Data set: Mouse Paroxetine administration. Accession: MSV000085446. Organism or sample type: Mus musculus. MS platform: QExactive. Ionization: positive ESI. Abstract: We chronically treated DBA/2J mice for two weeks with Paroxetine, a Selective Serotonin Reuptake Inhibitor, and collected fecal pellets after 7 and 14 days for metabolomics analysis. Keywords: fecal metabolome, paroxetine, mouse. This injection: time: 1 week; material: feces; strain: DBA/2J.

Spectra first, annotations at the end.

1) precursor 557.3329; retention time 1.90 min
mz:215.1395 | i:100.00 | ion:C10H19N2O3+ / mz:70.0655 | i:88.28 | ion:C4H8N+ / mz:159.1130 | i:44.53 | ion:C7H15N2O2+ / mz:171.1130 | i:42.46 | ion:C8H15N2O2+ / mz:213.1236 | i:35.50 | ion:C10H17N2O3+ / mz:72.0811 | i:34.72 | ion:C4H10N+ / mz:143.1181 | i:34.64 | ion:C7H15N2O+ / mz:86.0966 | i:27.32 | ion:C5H12N+ / mz:129.1024 | i:21.94 | ion:C6H13N2O+ / mz:130.0500 | i:19.67 | ion:C5H8NO3+ / mz:343.1982 | i:15.53 | ion:C15H27N4O5+ / mz:147.0767 | i:14.45 | ion:C5H11N2O3+ / mz:242.1502 | i:14.31 | ion:C11H20N3O3+ / mz:173.0923 | i:14.28 | ion:C7H13N2O3+ / mz:84.0446 | i:13.98 | ion:C4H6NO+ / mz:187.1079 | i:11.94 | ion:C8H15N2O3+ / mz:84.0810 | i:10.36 | ion:C5H10N+ / mz:216.1430 | i:10.33 / mz:116.0707 | i:9.81 | ion:C5H10NO2+ / mz:74.0604 | i:8.78 | ion:C3H8NO+ / mz:214.1273 | i:7.59 / mz:298.1747 | i:7.42
2) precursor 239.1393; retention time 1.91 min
mz:76.0396 | i:100.00 | ion:C2H6NO2+ / mz:89.0599 | i:98.93 / mz:91.0544 | i:57.37 | ion:C7H7+ / mz:194.0814 | i:44.87 | ion:C10H12NO3+ / mz:133.0862 | i:42.70 / mz:134.0968 | i:40.43 | ion:C9H12N+ / mz:84.0810 | i:23.19 | ion:C5H10N+ / mz:163.0755 | i:23.12 | ion:C10H11O2+ / mz:151.0392 | i:22.11 | ion:C8H7O3+ / mz:197.1287 | i:22.09 | ion:C10H17N2O2+ / mz:195.1227 | i:18.80 / mz:105.0337 | i:17.88 | ion:C7H5O+ / mz:73.0288 | i:15.04 | ion:C3H5O2+ / mz:59.0497 | i:14.98 | ion:C3H7O+ / mz:164.1067 | i:12.77 | ion:C10H14NO+ / mz:120.0809 | i:11.74 | ion:C8H10N+ / mz:165.0552 | i:9.59 | ion:C9H9O3+ / mz:72.0811 | i:9.17 | ion:C4H10N+ / mz:193.1337 | i:9.12 | ion:C11H17N2O+ / mz:86.0965 | i:9.04 | ion:C5H12N+ / mz:221.1285 | i:8.11 | ion:C12H17N2O2+ / mz:179.0702 | i:8.02 | ion:C10H11O3+
3) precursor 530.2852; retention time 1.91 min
mz:70.0655 | i:100.00 | ion:C4H8N+ / mz:169.1337 | i:61.18 | ion:C9H17N2O+ / mz:197.1287 | i:39.67 | ion:C10H17N2O2+ / mz:314.2068 | i:38.50 | ion:C15H28N3O4+ / mz:86.0966 | i:26.61 | ion:C5H12N+ / mz:72.0811 | i:25.66 | ion:C4H10N+ / mz:110.0714 | i:11.72 | ion:C5H8N3+ / mz:84.0809 | i:11.45 | ion:C5H10N+ / mz:129.1022 | i:10.30 | ion:C6H13N2O+ / mz:116.0706 | i:9.32 | ion:C5H10NO2+ / mz:84.0446 | i:7.74 | ion:C4H6NO+ / mz:296.1241 | i:6.94 | ion:C13H18N3O5+ / mz:187.1078 | i:6.84 | ion:C8H15N2O3+ / mz:229.1552 | i:6.48 | ion:C11H21N2O3+ / mz:315.2101 | i:5.92 / mz:74.0604 | i:5.61 | ion:C3H8NO+ / mz:144.0653 | i:5.29 | ion:C6H10NO3+ / mz:217.1551 | i:5.04 | ion:C10H21N2O3+ / mz:170.1377 | i:4.95 / mz:198.1323 | i:4.79 / mz:215.1398 | i:4.77 | ion:C10H19N2O3+ / mz:189.0875 | i:4.72 | ion:C7H13N2O4+
4) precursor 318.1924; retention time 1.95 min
mz:318.1906 | i:100.00 | ion:C15H28NO6+ (precursor) / mz:72.0811 | i:74.80 | ion:C4H10N+ / mz:85.0286 | i:67.63 | ion:C4H5O2+ / mz:86.0966 | i:64.01 | ion:C5H12N+ / mz:175.0967 | i:61.04 | ion:C8H15O4+ / mz:159.1131 | i:44.80 / mz:157.0862 | i:33.50 | ion:C8H13O3+ / mz:219.1343 | i:32.23 / mz:84.0809 | i:29.79 | ion:C5H10N+ / mz:187.1079 | i:28.52 / mz:259.1180 | i:22.28 | ion:C12H19O6+ / mz:60.0813 | i:21.62 | ion:C3H10N+ / mz:173.1287 | i:21.36 / mz:132.1021 | i:20.56 | ion:C6H14NO2+ / mz:83.0858 | i:18.38 | ion:C6H11+ / mz:70.0655 | i:18.10 | ion:C4H8N+ / mz:111.0805 | i:16.58 | ion:C7H11O+ / mz:188.0708 | i:14.71 / mz:120.0807 | i:14.60 | ion:C8H10N+ / mz:299.1027 | i:13.72 / mz:139.0754 | i:13.07 | ion:C8H11O2+ / mz:60.0449 | i:12.35 | ion:C2H6NO+
5) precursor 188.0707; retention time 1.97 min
mz:146.0602 | i:100.00 | ion:C9H8NO+ / mz:188.0709 | i:45.51 | ion:C11H10NO2+ (precursor) / mz:138.0914 | i:22.91 / mz:118.0653 | i:19.34 | ion:C8H8N+ / mz:144.0811 | i:17.64 | ion:C10H10N+ / mz:84.0809 | i:17.20 / mz:86.0966 | i:16.89 / mz:171.1172 | i:13.99 / mz:70.0655 | i:13.98 / mz:170.1180 | i:12.29 / mz:88.0216 | i:12.14 / mz:72.0812 | i:12.01 / mz:147.0632 | i:9.66 / mz:170.0603 | i:9.48 | ion:C11H8NO+ / mz:110.0966 | i:9.37 / mz:125.0963 | i:8.91 / mz:161.0962 | i:7.68 / mz:147.0806 | i:6.93 / mz:163.9410 | i:6.49 / mz:123.0807 | i:6.45 / mz:83.0856 | i:6.39 / mz:156.1043 | i:6.38

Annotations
1 (557.3329): Likely formula C25H44N6O8 ([M+H]+, ion C25H45N6O8+). Confidence 0.96.
2 (239.1393): Ion formula probably C12H19N2O3+.
Ranked candidates for C12H18N2O3 [M+H]+: 26% Secobarbital, C=CCC1(C(C)CCC)C(O)=NC(=O)N=C1O; 74% other
3 (530.2852): Likely formula C23H39N5O9 ([M+H]+, ion C23H40N5O9+). Likely class: Polypeptides. Confidence 0.95.
4 (318.1924): acylcarnitine; CAR 8:1;O2; C15H27NO6; [M+H]+.
5 (188.0707): The ion is C11H10NO2+. Possibly formed in the source. Confidence 0.99.
